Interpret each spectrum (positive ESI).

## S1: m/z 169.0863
67.0546	5	C5H7+ (loss of C4H6O3)
70.0655	6
79.0547	7	C6H7+ (loss of C3H6O3)
81.0702	36	C6H9+ (loss of C3H4O3)
95.0855	7	C7H11+ (loss of C2H2O3)
99.0807	6	C6H11O+ (loss of C3H2O2)
109.0651	100	C7H9O+ (loss of C2H4O2)
109.1014	8
110.0679	4
111.0443	30	C6H7O2+ (loss of C3H6O)
123.0808	47	C8H11O+ (loss of CH2O2)
123.1173	8
127.0759	16	C7H11O2+ (loss of C2H2O)
128.0196	6
146.0298	6
150.0918	7
151.0755	7	C9H11O2+ (loss of H2O)
169.0870	21	precursor
Result: Composition C9H13O3+; not identified further. Estimated probability 1.00. Elutes at 199 s.

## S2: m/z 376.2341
59.0497	9	C3H7O+
70.0655	28
85.0284	10	C4H5O2+
86.0967	14
95.0858	10	C7H11+
97.0651	69	C6H9O+
99.0443	100	C5H7O2+
101.0600	31	C5H9O2+
109.0651	17	C7H9O+
111.0805	11	C7H11O+
115.0755	44	C6H11O2+
120.0812	16
121.1014	22	C9H13+
123.0808	40	C8H11O+
125.0598	17	C7H9O2+
139.1122	16	C9H15O+
157.0864	18	C8H13O3+
169.0866	20	C9H13O3+
Result: Composition C18H34NO7+; not identified further. Estimated probability 0.98. Elutes at 200 s.

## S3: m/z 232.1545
59.0496	8	C3H7O+ (loss of C8H15NO3)
72.0811	10
84.0445	14
95.0856	26	C7H11+ (loss of C4H11NO4)
97.0650	100	C6H9O+ (loss of C5H13NO3)
99.0443	32	C5H7O2+ (loss of C6H15NO2)
101.0599	13	C5H9O2+ (loss of C6H13NO2)
109.1015	9	C8H13+ (loss of C3H9NO4)
112.0397	9
114.0555	7
115.0757	9	C6H11O2+ (loss of C5H11NO2)
120.0810	12
123.0806	17	C8H11O+ (loss of C3H11NO3)
137.0966	11	C9H13O+ (loss of C2H9NO3)
172.0761	7
186.0921	8
214.0868	9
214.1234	12
Result: Likely formula C11H18O4 ([M+NH4]+, ion C11H22NO4+). Estimated probability 0.94. Elutes at 200 s.

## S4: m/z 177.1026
58.0290	1	C2H4NO+ (loss of C8H9N)
88.0992	1
91.0541	2	C7H7+ (loss of C3H6N2O)
105.0701	2	C8H9+ (loss of C2H4N2O)
110.0592	1
120.0808	1	C8H10N+ (loss of C2H3NO)
131.0856	1
134.0963	1	C9H12N+ (loss of HNCO)
135.0548	1	C7H7N2O+ (loss of C3H6)
136.0760	1	C8H10NO+ (loss of C2H3N)
145.0648	1
147.0805	2
149.1070	2	C9H13N2+ (loss of CO)
159.0918	1	C10H11N2+ (loss of H2O)
177.1022	100	precursor
Result: Composition C10H13N2O+; not identified further. Estimated probability 0.99. Elutes at 200 s.

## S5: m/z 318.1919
57.0340	13	C3H5O+
70.0655	19
95.0856	17	C7H11+
97.0650	83	C6H9O+
99.0440	31	C5H7O2+
99.0807	40	C6H11O+
101.0599	25	C5H9O2+
109.0652	15	C7H9O+
111.0808	19	C7H11O+
113.0599	100	C6H9O2+
115.0756	20	C6H11O2+
120.0808	22
123.0810	35	C8H11O+ (loss of C7H17NO5)
125.0600	14	C7H9O2+ (loss of C8H19NO4)
127.0758	40	C7H11O2+ (loss of C8H17NO4)
139.0762	11	C8H11O2+ (loss of C7H17NO4)
139.1124	10	C9H15O+ (loss of C6H13NO5)
207.1135	19
Result: Composition C15H28NO6+; not identified further. Estimated probability 0.99. Elutes at 200 s.

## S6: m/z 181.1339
70.0655	1	C4H8N+ (loss of C6H9NO)
97.0762	3	C5H9N2+ (loss of C5H8O)
108.0811	2	C7H10N+ (loss of C3H7NO)
111.0555	3	C5H7N2O+ (loss of C5H10)
111.9682	3
121.1016	4	C9H13+ (loss of CH4N2O)
123.0444	2
123.0807	22	C8H11O+ (loss of C2H6N2)
124.0763	1	C7H10NO+ (loss of C3H7N)
125.0712	3	C6H9N2O+ (loss of C4H8)
136.1123	7	C9H14N+ (loss of CH3NO)
139.0870	3	C7H11N2O+ (loss of C3H6)
150.0916	4	C9H12NO+ (loss of CH5N)
152.0947	6	C8H12N2O+•
163.1234	2	C10H15N2+ (loss of H2O)
164.0704	1
164.1071	3	C10H14NO+ (loss of NH3)
181.1339	100	precursor
Result: Composition C10H17N2O+; not identified further. Estimated probability 1.00. Elutes at 201 s.

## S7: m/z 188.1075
71.1020	2
84.0446	7	C4H6NO+ (loss of C8H8)
93.0701	3
96.0444	3
105.0702	100	C8H9+ (loss of C4H5NO)
106.0735	4
109.0648	2
111.0805	9	C7H11O+ (loss of C5H3N)
125.0965	7
129.0703	3
145.0759	3
146.0960	3
153.0916	3
160.1123	32	C11H14N+ (loss of CO)
188.1070	61	precursor
Result: Composition C12H14NO+; not identified further. Estimated probability 0.97. Elutes at 201 s.

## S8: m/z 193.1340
70.0655	9	C4H8N+ (loss of C7H9NO)
84.0809	5	C5H10N+ (loss of C6H7NO)
109.0767	4	C6H9N2+ (loss of C5H8O)
113.0842	5
134.0966	4	C9H12N+ (loss of C2H5NO)
135.0454	4
136.0762	5	C8H10NO+ (loss of C3H7N)
137.0714	7	C7H9N2O+ (loss of C4H8)
148.1122	14	C10H14N+ (loss of CH3NO)
149.1077	3	C9H13N2+ (loss of C2H4O)
150.0916	4	C9H12NO+ (loss of C2H5N)
150.1283	10	C10H16N+ (loss of HNCO)
151.0864	3	C8H11N2O+ (loss of C3H6)
151.1121	7	C10H15O+ (loss of CH2N2)
162.0917	5	C10H12NO+ (loss of CH5N)
165.1391	4	C10H17N2+ (loss of CO)
176.1071	13	C11H14NO+ (loss of NH3)
193.1343	100	precursor
Result: Tentative composition C11H17N2O+. Estimated probability 0.88. Elutes at 202 s.

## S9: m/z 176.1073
58.0292	19	C2H4NO+ (loss of C9H10)
60.0812	43	C3H10N+ (loss of C8H4O)
91.0544	100	C7H7+ (loss of C4H7NO)
93.0702	18	C7H9+ (loss of C4H5NO)
105.0699	46	C8H9+ (loss of C3H5NO)
108.0447	23	C6H6NO+ (loss of C5H8)
110.0602	29	C6H8NO+ (loss of C5H6)
119.0856	50	C9H11+ (loss of C2H3NO)
120.0810	30	C8H10N+ (loss of C3H4O)
122.0597	23	C7H8NO+ (loss of C4H6)
122.0965	22	C8H12N+ (loss of C3H2O)
133.1015	40	C10H13+ (loss of HNCO)
134.0974	24	C9H12N+ (loss of C2H2O)
135.0555	46
136.0763	44	C8H10NO+ (loss of C3H4)
137.0960	34	C9H13O+ (loss of C2HN)
149.1067	22
159.0914	18
Result: Composition C11H14NO+; not identified further. Estimated probability 0.98. Elutes at 202 s.

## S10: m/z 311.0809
78.8925	2
92.0496	18	C6H6N+ from *c1ccc(N)cc1
108.0446	28	C6H6NO+
109.0479	3
111.1068	2
127.0507	2	C5H7N2O2+ (loss of C7H8N2O2S)
155.0693	8
156.0117	100	C6H6NO2S+ from *S(=O)(=O)c1ccc(N)cc1
156.0770	91	C6H10N3O2+ from *Nc1cc(OC)nc(OC)n1
157.0155	3
157.0810	3
172.9474	2
181.0090	2
218.0232	18	C6H8N3O4S+ from *S(=O)(=O)Nc1cc(OC)nc(OC)n1
230.0799	2
245.1036	31	C12H13N4O2+ (loss of H2O2S)
246.1046	3
311.0813	66	precursor
Result: Sulfadimethoxine, C12H14N4O4S, [M+H]+, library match (level 2). SMILES COc1cc(NS(=O)(=O)c2ccc(N)cc2)nc(OC)n1. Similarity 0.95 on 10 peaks. Elutes at 204 s.

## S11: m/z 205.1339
91.0543	3	C7H7+ (loss of C5H10N2O)
94.0656	4	C6H8N+ (loss of C6H9NO)
108.0811	4	C7H10N+ (loss of C5H7NO)
109.0652	15	C7H9O+ (loss of C5H8N2)
110.0605	3	C6H8NO+ (loss of C6H9N)
120.0814	4	C8H10N+ (loss of C4H7NO)
123.0810	3	C8H11O+ (loss of C4H6N2)
133.1016	3	C10H13+ (loss of C2H4N2O)
138.0917	6	C8H12NO+ (loss of C4H5N)
149.0711	3	C8H9N2O+ (loss of C4H8)
160.1124	5	C11H14N+ (loss of CH3NO)
163.0865	5	C9H11N2O+ (loss of C3H6)
169.0862	10
170.0901	3
177.1393	7	C11H17N2+ (loss of CO)
188.1069	9	C12H14NO+ (loss of NH3)
188.1441	3
205.1343	100	precursor
Result: Composition C12H17N2O+; not identified further. Estimated probability 0.97. Elutes at 204 s.

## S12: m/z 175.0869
91.0542	1	C7H7+ (loss of C3H4N2O)
96.0445	2	C5H6NO+ (loss of C5H5N)
131.0857	2
147.0555	3	C8H7N2O+ (loss of C2H4)
175.0867	100	precursor
Result: Composition C10H11N2O+; not identified further. Estimated probability 0.95. Elutes at 205 s.

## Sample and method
Species: Homo sapiens
Acquired on: Q Exactive
Method: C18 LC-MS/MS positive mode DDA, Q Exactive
Material: tooth crown (enamel and dentin)
Treatment: hydrogen peroxide bleaching
Study: phase 3 300 human teeth samples
